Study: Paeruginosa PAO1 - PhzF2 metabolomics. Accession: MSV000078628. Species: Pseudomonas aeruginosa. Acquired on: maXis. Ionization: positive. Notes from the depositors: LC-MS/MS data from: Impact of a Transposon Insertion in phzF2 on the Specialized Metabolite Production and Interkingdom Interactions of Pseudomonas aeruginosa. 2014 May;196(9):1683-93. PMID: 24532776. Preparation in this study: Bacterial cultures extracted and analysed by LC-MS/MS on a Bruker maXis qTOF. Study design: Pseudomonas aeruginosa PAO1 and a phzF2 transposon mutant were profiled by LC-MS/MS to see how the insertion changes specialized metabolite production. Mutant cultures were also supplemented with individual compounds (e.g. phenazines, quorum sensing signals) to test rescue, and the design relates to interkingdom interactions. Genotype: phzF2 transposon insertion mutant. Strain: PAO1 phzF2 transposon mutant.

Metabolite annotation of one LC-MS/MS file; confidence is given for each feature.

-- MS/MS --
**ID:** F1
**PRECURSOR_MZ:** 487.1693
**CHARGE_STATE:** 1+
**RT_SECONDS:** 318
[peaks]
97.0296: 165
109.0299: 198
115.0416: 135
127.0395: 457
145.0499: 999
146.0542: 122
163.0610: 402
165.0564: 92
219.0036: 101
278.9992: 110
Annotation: Ion formula C18H31O15+; adduct and structure open. Likely class: Organooxygen compounds.
Peaks: 165.0564 C9H9O3+; 163.0610 C6H11O5+; 145.0499 C6H9O4+; 127.0395 C6H7O3+; 109.0299 C6H5O2+; 97.0296 C5H5O2+

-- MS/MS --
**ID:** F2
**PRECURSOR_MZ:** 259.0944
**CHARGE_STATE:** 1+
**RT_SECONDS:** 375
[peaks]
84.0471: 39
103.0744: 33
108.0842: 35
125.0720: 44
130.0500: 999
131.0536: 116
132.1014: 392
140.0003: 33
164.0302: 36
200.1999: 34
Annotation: Ion formula C10H15N2O6+; adduct and structure open.
Peaks: 130.0500 C5H8NO3+; 125.0720 C6H9N2O+

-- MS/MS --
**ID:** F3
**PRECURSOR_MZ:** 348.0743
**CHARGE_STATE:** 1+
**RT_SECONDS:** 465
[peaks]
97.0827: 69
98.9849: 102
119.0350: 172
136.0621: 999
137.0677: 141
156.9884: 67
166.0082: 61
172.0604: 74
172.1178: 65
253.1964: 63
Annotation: adenosine 5'-monophosphate, Nc1ncnc2c1ncn2C1OC(COP(=O)(O)O)C(O)C1O or a close isomer (C10H14N5O7P, [M+H]+).
Possible structures for C10H14N5O7P [M+H]+ (probability): 3'-AMP, Nc1ncnc2c1ncn2C1OC(CO)C(OP(=O)(O)O)C1O 0.30; adenosine 5'-monophosphate, Nc1ncnc2c1ncn2C1OC(COP(=O)(O)O)C(O)C1O 0.12; 2'-Adenylic acid, Nc1ncnc2c1ncn2C1OC(CO)C(O)C1OP(=O)(O)O 0.11; Nc1nc(C2OC(CO)C(O)C2OP(=O)(O)O)nc2nc[nH]c12 0.03; Nc1ncnc2ncn(C3OC(CO)C(O)C3OP(=O)(O)O)c12 0.03; something else 0.41

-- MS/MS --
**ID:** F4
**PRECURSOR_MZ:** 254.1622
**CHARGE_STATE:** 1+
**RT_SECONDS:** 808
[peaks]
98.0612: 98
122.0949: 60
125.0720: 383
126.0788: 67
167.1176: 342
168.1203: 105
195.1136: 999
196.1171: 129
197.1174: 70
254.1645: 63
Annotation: Likely formula C11H19N5O2 ([M+H]+, ion C11H20N5O2+). Likely class: Carboxylic acids and derivatives.
Peaks: 195.1136 C10H15N2O2+ (CH5N3 lost); 167.1176 C9H15N2O+ (C2H5N3O lost); 125.0720 C6H9N2O+; 98.0612 C5H8NO+
Possible structures for C11H19N5O2 [M+H]+ (probability): Verpacamide A, NC(N)=NCCCC1NC(=O)C2CCCN2C1=O 0.56; something else 0.44

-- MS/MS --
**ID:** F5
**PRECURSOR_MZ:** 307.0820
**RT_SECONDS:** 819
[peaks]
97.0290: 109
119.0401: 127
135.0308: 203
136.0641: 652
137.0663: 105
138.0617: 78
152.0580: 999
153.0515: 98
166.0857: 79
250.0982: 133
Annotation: No annotation.

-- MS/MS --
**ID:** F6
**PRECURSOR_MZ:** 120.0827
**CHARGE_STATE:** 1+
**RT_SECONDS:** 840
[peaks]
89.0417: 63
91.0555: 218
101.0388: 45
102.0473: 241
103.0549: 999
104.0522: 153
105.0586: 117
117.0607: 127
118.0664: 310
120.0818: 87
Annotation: Ion formula C8H10N+; adduct and structure open.
Peaks: 120.0818 precursor; 103.0549 C8H7+ (NH3 lost); 91.0555 C7H7+ (CH3N lost)

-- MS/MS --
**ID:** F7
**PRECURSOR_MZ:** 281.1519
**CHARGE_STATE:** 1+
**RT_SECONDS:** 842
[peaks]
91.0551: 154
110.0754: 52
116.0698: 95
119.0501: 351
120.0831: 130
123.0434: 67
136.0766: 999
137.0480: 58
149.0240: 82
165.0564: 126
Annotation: Likely formula C14H20N2O4 ([M+H]+, ion C14H21N2O4+). Likely class: Carboxylic acids and derivatives.
Peaks: 165.0564 C9H9O3+; 149.0240 C8H5O3+; 136.0766 C8H10NO+; 123.0434 C7H7O2+; 119.0501 C8H7O+; 116.0698 C5H10NO2+; 91.0551 C7H7+
Possible structures for C14H20N2O4 [M+H]+ (probability): Val-Tyr, CC(C)C(N)C(=O)NC(Cc1ccc(O)cc1)C(=O)O 0.07; 2-(5-aminopentanoylamino)-3-(4-hydroxyphenyl)propanoic acid, NCCCCC(=O)NC(Cc1ccc(O)cc1)C(=O)O 0.03; something else 0.90

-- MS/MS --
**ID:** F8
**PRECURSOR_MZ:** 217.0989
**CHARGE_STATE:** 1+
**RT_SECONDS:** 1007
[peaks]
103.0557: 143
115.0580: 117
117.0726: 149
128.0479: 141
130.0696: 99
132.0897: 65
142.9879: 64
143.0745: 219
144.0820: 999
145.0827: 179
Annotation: Likely formula C12H12N2O2 ([M+H]+, ion C12H13N2O2+). Likely class: Indoles and derivatives.
Peaks: 144.0820 C10H10N+ (C2H3NO2 lost); 103.0557 C8H7+
Possible structures for C12H12N2O2 [M+H]+ (probability): N-[2-(1H-indol-3-yl)ethyl]-2-oxoacetamide, O=CC(=O)NCCc1c[nH]c2ccccc12 0.12; something else 0.88

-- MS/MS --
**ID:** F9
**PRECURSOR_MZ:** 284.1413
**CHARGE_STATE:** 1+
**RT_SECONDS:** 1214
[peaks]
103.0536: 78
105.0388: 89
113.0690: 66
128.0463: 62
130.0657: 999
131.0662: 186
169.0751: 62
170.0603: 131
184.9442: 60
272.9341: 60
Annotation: Likely formula C16H17N3O2 ([M+H]+, ion C16H18N3O2+). Likely class: Indoles and derivatives.
Peaks: 170.0603 C11H8NO+; 169.0751 C11H9N2+; 130.0657 C9H8N+; 128.0463 C4H6N3O2+; 103.0536 C8H7+
Possible structures for C16H17N3O2 [M+H]+ (probability): cyclo(L-Trp-L-Pro), O=C1NC(Cc2c[nH]c3ccccc23)C(=O)N2CCCC12 0.36; CC=C1NC(=O)C(Cc2c[nH]c3ccccc23)N(C)C1=O 0.04; something else 0.60

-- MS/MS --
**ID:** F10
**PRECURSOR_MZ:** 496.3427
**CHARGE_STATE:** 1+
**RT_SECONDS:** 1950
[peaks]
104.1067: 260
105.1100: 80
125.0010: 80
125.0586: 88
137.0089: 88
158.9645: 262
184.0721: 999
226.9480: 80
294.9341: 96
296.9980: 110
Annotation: Fragments are those of a lysophosphatidylcholine. Mass fits LPC 16:0, C24H50NO7P, as [M+H]+. Branching and the place of the chain on the backbone are not determined.
Peaks: 184.0721 C5H15NO4P+; 125.0586 C7H9O2+; 125.0010 C2H6O4P+; 104.1067 C5H14NO+

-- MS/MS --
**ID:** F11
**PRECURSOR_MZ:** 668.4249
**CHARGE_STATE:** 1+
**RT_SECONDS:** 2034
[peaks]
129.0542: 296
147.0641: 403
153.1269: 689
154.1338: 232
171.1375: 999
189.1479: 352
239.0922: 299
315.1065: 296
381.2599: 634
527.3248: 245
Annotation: Likely formula C32H58O13 ([M+NH4]+, ion C32H62NO13+).
Peaks: 315.1065 C14H19O8+; 239.0922 C12H15O5+; 189.1479 C10H21O3+; 171.1375 C10H19O2+; 153.1269 C10H17O+; 147.0641 C6H11O4+; 129.0542 C6H9O3+
Possible structures for C32H58O13 [M+NH4]+ (probability): Rha-Rha-C10-C10, CCCCCCCC(CC(=O)O)OC(=O)CC(CCCCCCC)OC1OC(C)C(O)C(O)C1OC1OC(C)C(O)C(O)C1O 0.47; CCCCCCCC(CC(=O)O)OC(=O)CC(CCCCCCC)OC1OC(C)C(O)C(OC2OC(C)C(O)C(O)C2O)C1O 0.12; something else 0.41

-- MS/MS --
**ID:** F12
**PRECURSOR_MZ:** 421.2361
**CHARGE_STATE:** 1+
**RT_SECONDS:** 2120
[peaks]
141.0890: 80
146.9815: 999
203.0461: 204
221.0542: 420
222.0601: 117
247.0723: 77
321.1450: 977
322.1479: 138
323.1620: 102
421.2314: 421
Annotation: Likely formula C18H39O7P ([M+Na]+, ion C18H39NaO7P+). Likely class: Organic phosphoric acids and derivatives.
Peaks: 421.2314 precursor; 321.1450 C12H27NaO6P+; 247.0723 C8H17NaO5P+; 221.0542 C6H15NaO5P+; 146.9815 C2H5NaO4P+; 141.0890 C6H14NaO2+
Possible structures for C18H39O7P [M+Na]+ (probability): Tri(butoxyethyl)phosphate, CCCCOCCOP(=O)(OCCOCCCC)OCCOCCCC 0.16; something else 0.84

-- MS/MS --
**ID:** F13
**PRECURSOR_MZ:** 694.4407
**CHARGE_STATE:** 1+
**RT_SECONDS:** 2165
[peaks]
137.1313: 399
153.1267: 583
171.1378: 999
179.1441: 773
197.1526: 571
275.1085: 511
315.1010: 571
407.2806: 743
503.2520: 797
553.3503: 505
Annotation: Ion formula C34H64NO13+; adduct and structure open. Likely class: Fatty Acyls. Another ion of the same compound would help confirm this.
Peaks: 315.1010 C21H15O3+; 275.1085 C19H15O2+; 197.1526 C12H21O2+; 179.1441 C12H19O+; 171.1378 C10H19O2+; 153.1267 C10H17O+; 137.1313 C10H17+
